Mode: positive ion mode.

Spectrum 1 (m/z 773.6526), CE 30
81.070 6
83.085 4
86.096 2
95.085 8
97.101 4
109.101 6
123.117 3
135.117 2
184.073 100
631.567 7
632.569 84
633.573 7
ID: [M+H]+ of SM 39:1;O2, C44H89N2O6P. Elutes at 979 s.
Annotated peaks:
  184.073 C5H15NO4P+
  109.101 C8H13+
  95.085 C7H11+
  83.085 C6H11+
  81.070 C6H9+

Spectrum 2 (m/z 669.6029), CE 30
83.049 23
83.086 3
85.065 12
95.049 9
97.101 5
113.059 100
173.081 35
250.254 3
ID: C41H81O6+; most likely C41H80O6 as [M+H]+. No structure assigned. Elutes at 978 s.
Annotated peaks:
  173.081 C8H13O4+
  113.059 C6H9O2+
  97.101 C7H13+
  95.049 C6H7O+
  85.065 C5H9O+
  83.049 C5H7O+

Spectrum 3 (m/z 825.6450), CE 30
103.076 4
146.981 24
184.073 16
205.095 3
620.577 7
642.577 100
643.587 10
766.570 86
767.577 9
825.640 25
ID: [M+Na]+ of SM 40:1;O3, C45H91N2O7P. Elutes at 973 s.
Annotated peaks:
  825.640 C45H91N2NaO7P+ (precursor)
  766.570 C42H82NNaO7P+ loss of C3H9N
  642.577 C40H77NNaO3+
  146.981 C2H5NaO4P+

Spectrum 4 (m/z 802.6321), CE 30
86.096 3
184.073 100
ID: [M+H]+ of PC 37:1, C45H88NO8P. Elutes at 979 s.
Annotated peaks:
  184.073 C5H15NO4P+

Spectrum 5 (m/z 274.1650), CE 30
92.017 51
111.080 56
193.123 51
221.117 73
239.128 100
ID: Composition C13H24NO5+; not identified further. Elutes at 974 s.
Annotated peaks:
  239.128 C13H19O4+ loss of H2O + NH3
  221.117 C13H17O3+ loss of 2 H2O + NH3
  193.123 C12H17O2+ loss of CH7NO3
  111.080 C7H11O+

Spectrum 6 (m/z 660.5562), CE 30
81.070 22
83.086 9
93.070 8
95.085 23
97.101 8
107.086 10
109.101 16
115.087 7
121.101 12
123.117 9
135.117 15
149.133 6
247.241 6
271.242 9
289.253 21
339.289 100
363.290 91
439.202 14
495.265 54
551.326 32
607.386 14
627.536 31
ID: C41H74NO5+; most likely C41H70O5 as [M+NH4]+. No structure assigned. Likely class: Glycerolipids. Elutes at 980 s.
Annotated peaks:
  363.290 C23H39O3+
  339.289 C21H39O3+
  289.253 C20H33O+
  271.242 C20H31+
  247.241 C18H31+
  149.133 C11H17+
  135.117 C10H15+
  123.117 C9H15+
  121.101 C9H13+
  109.101 C8H13+
  107.086 C8H11+
  97.101 C7H13+
  95.085 C7H11+
  93.070 C7H9+
  83.086 C6H11+
  81.070 C6H9+

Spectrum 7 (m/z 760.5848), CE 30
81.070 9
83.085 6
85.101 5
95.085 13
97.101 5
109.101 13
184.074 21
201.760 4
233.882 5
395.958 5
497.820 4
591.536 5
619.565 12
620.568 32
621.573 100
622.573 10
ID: Composition C42H83NO8P+; not identified further. Likely class: Glycerophospholipids. Elutes at 978 s.
Annotated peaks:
  619.565 C40H75O4+
  184.074 C5H15NO4P+
  109.101 C8H13+
  97.101 C7H13+
  95.085 C7H11+
  85.101 C6H13+
  83.085 C6H11+
  81.070 C6H9+

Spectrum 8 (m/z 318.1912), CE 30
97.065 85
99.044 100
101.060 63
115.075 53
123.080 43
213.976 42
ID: Composition C15H28NO6+; not identified further. Elutes at 978 s.
Annotated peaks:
  123.080 C8H11O+
  115.075 C6H11O2+
  101.060 C5H9O2+
  99.044 C5H7O2+
  97.065 C6H9O+

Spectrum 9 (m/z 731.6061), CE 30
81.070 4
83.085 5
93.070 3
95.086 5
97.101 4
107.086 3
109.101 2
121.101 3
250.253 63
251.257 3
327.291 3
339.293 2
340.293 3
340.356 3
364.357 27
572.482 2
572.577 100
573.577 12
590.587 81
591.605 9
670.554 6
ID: Composition C41H84N2O6P+; not identified further. Likely class: Organic phosphoric acids and derivatives. Elutes at 979 s.
Annotated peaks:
  670.554 C39H77NO5P+ loss of C2H7NO
  590.587 C39H76NO2+
  572.577 C39H74NO+
  364.357 C24H46NO+
  250.253 C17H32N+
  97.101 C7H13+
  95.086 C7H11+
  83.085 C6H11+

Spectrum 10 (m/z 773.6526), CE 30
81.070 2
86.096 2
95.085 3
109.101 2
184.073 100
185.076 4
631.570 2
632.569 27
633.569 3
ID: [M+H]+ of SM 39:1;O2, C44H89N2O6P. Elutes at 973 s.
Annotated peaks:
  184.073 C5H15NO4P+

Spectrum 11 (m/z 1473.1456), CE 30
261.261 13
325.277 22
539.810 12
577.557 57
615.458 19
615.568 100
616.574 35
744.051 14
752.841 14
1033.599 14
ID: Not annotated. Elutes at 972 s.

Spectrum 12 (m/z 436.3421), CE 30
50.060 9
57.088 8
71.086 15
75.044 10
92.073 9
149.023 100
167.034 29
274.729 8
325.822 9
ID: C26H46NO4+; most likely C26H42O4 as [M+NH4]+. No structure assigned. Likely class: Benzene and substituted derivatives. Elutes at 973 s.
Chance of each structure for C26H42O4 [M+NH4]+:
  Dinonyl phthalate, CCCCCCCCCOC(=O)c1ccccc1C(=O)OCCCCCCCCC, p=0.11
  Octyl decyl phthalate, CCCCCCCCCCOC(=O)c1ccccc1C(=O)OCCCCCCCC, p=0.05
  1-O-heptyl 2-O-undecyl benzene-1,2-dicarboxylate, CCCCCCCCCCCOC(=O)c1ccccc1C(=O)OCCCCCCC, p=0.04
  bis(2-ethylheptyl) benzene-1,2-dicarboxylate, CCCCCC(CC)COC(=O)c1ccccc1C(=O)OCC(CC)CCCCC, p=0.03
  not listed, p=0.77
Annotated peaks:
  167.034 C8H7O4+
  149.023 C8H5O3+
  75.044 C3H7O2+
  71.086 C5H11+

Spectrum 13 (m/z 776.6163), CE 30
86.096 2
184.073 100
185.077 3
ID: [M+H]+ of PC 35:0, C43H86NO8P. Elutes at 975 s.
Annotated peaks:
  184.073 C5H15NO4P+

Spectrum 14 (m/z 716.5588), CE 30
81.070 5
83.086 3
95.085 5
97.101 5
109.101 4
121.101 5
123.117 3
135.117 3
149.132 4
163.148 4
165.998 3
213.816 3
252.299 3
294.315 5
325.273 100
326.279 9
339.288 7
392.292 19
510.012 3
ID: Composition C40H79NO7P+; not identified further. Likely class: Glycerophospholipids. Elutes at 978 s.
Annotated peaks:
  392.292 C20H43NO4P+
  339.288 C21H39O3+
  325.273 C20H37O3+
  294.315 C20H40N+
  149.132 C11H17+
  121.101 C9H13+
  97.101 C7H13+
  95.085 C7H11+
  81.070 C6H9+

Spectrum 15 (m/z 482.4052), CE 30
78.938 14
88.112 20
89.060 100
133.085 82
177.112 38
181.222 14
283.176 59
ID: C25H56NO7+; most likely C25H52O7 as [M+NH4]+. No structure assigned. Likely class: Organooxygen compounds. Elutes at 977 s.
Chance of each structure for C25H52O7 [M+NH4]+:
  CCCCCCCCCCCCCOCCOCCOCCOCCOCCOCCO, p=0.28
  CCCCCCCCCCCC(C)OCCOCCOCCOCCOCCOCCO (in silico), p=0.06
  not listed, p=0.66

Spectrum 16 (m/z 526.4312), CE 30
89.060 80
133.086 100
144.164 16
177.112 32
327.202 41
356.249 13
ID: C27H60NO8+; most likely C27H56O8 as [M+NH4]+. No structure assigned. Likely class: Organooxygen compounds. Elutes at 974 s.
Chance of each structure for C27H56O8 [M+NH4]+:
  CCCCCCCCCCCCCOCCOCCOCCOCCOCCOCCOCCO, p=0.19
  CCCCCCCCCCCC(C)OCCOCCOCCOCCOCCOCCOCCO (in silico), p=0.10
  not listed, p=0.71

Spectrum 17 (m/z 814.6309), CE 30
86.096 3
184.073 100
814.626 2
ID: phosphatidylcholine; PC 38:2; C46H88NO8P; [M+H]+. Elutes at 974 s.
Annotated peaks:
  814.626 C46H89NO8P+ (precursor)
  184.073 C5H15NO4P+

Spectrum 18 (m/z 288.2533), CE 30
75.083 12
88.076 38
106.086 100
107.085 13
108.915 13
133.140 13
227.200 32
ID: [M+H]+ of C16H33NO3: Lauryl diethanolamide, CCCCCCCCCCCC(=O)N(CCO)CCO, or an isomer much like it. Likely class: Fatty Acyls. Elutes at 975 s.
Chance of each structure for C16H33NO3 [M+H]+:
  Lauryl diethanolamide, CCCCCCCCCCCC(=O)N(CCO)CCO, p=0.15
  not listed, p=0.85
Annotated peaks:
  227.200 C14H27O2+ loss of C2H7NO
  107.085 C8H11+
  106.086 C4H12NO2+
  88.076 C4H10NO+

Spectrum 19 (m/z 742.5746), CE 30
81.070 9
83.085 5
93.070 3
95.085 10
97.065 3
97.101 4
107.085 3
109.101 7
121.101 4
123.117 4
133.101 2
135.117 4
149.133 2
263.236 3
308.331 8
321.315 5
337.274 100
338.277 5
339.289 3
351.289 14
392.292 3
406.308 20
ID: Composition C42H81NO7P+; not identified further. Likely class: Glycerophospholipids. Elutes at 979 s.
Annotated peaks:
  406.308 C21H45NO4P+
  351.289 C22H39O3+
  337.274 C21H37O3+
  321.315 C22H41O+
  308.331 C21H42N+
  135.117 C10H15+
  123.117 C9H15+
  121.101 C9H13+
  109.101 C8H13+
  97.101 C7H13+
  95.085 C7H11+
  83.085 C6H11+
  81.070 C6H9+

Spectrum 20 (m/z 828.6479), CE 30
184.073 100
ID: Tentative composition C47H91NO8P+. Elutes at 976 s.
Annotated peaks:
  184.073 C5H15NO4P+

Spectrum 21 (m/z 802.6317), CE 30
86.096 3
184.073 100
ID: [M+H]+ of PC 37:1, C45H88NO8P. Elutes at 973 s.
Annotated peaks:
  184.073 C5H15NO4P+

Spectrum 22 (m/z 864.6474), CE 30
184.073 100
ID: [M+H]+ of PC 42:5, C50H90NO8P (rule-based lipid annotation). Only the total of carbons and double bonds is known. Elutes at 976 s.
Annotated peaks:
  184.073 C5H15NO4P+

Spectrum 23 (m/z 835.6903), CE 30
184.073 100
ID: Composition C46H96N2O8P+; not identified further. Likely class: Glycerophospholipids. Elutes at 977 s.
Annotated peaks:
  184.073 C5H15NO4P+

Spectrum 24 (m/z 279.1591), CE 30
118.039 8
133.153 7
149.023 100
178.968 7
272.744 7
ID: Composition C16H23O4+; not identified further. Likely class: Benzene and substituted derivatives. Elutes at 976 s.
Chance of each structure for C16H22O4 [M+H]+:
  Dibutyl phthalate, CCCCOC(=O)c1ccccc1C(=O)OCCCC, p=0.26
  Diisobutyl phthalate, CC(C)COC(=O)c1ccccc1C(=O)OCC(C)C, p=0.04
  Octyl hydrogen phthalate, CCCCCCCCOC(=O)c1ccccc1C(=O)O, p=0.04
  not listed, p=0.66
Annotated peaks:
  149.023 C8H5O3+

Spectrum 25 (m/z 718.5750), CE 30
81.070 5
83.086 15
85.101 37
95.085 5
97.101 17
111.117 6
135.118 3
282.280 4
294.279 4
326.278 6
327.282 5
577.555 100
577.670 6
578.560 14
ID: Composition C40H81NO7P+; not identified further. Likely class: Glycerophospholipids. Elutes at 978 s.
Annotated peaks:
  577.555 C38H73O3+
  294.279 C19H36NO+
  111.117 C8H15+
  97.101 C7H13+
  95.085 C7H11+
  85.101 C6H13+
  83.086 C6H11+
  81.070 C6H9+

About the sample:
Source: Caenorhabditis elegans
Acquired on: Thermo Orbitrap ID-X Tribrid
Material: whole worms (day 1 adults)
Medium: NGM plates with OP50, 51 mM NaCl
Method: positive mode lipidomics, C18
Genotype: wild type
Time: day 1 adult
This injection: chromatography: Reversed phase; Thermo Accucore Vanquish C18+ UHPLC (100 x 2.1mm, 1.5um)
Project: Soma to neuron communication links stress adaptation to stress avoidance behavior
